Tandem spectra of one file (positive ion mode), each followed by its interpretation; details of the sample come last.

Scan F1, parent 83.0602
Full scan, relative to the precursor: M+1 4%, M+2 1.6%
55.055	11
56.013	2
56.050	77	C3H6N+
83.060	100	precursor
Composition C4H7N2+; not identified further. Class: Azoles. RT = 6.0 min

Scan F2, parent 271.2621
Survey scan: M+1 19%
55.055	22	C4H7+
57.070	100	C4H9+
59.049	9	C3H7O+
67.054	6	C5H7+
69.070	44	C5H9+
71.049	9	C4H7O+
71.086	57	C5H11+
73.065	11	C4H9O+
81.070	13	C6H9+
83.085	33	C6H11+
85.101	24	C6H13+
89.060	12
93.070	6	C7H9+
95.085	15	C7H11+
97.065	8	C6H9O+
97.101	23	C7H13+
103.075	60	C5H11O2+
107.085	8	C8H11+
109.101	6	C8H13+
111.080	5	C7H11O+
111.117	5	C8H15+
117.091	30	C6H13O2+
121.101	7	C9H13+
125.096	6	C8H13O+
131.107	8	C7H15O2+
135.117	7	C10H15+
149.132	5	C11H17+
271.263	47	precursor
C17H35O2+; most likely C17H34O2 as [M+H]+. No structure assigned. Class: Fatty Acyls. RT = 6.0 min.
Structure candidates for C17H34O2 [M+H]+, most likely first: Methyl hexadecanoate, CCCCCCCCCCCCCCCC(=O)OC 0.19; other 0.81

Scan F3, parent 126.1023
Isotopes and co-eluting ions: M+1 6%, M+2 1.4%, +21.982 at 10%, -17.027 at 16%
56.050	5	C3H6N+
57.045	1
58.065	3	C3H8N+
59.061	24	C2H7N2+
67.029	2	C3H3N2+
68.050	20	C4H6N+
70.065	4	C4H8N+
81.045	4	C4H5N2+
82.065	4	C5H8N+
83.060	5	C4H7N2+
84.044	1
84.056	7	C3H6N3+
84.064	1
84.068	3
84.081	4	C5H10N+
85.040	8
85.076	21	C4H9N2+
86.084	2
95.060	2	C5H7N2+
96.068	4
96.081	7
97.076	1	C5H9N2+
98.071	3	C4H8N3+
99.092	1	C5H11N2+
109.040	1
109.076	29	C6H9N2+
111.079	2
126.103	100	precursor
Composition C6H12N3+; not identified further. RT = 6.0 min

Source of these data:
Organism or sample type: Mus musculus
MS platform: Thermo Exactive Plus Orbitrap
This injection: material: bone marrow-derived macrophages; method: HILIC, positive mode; time: 9 h; genotype: wild type; treatment: cystine starvation plus LPS; chromatography: HILIC; XBridge BEH Amide (150 x 2.1mm, 2.5um)
Dataset: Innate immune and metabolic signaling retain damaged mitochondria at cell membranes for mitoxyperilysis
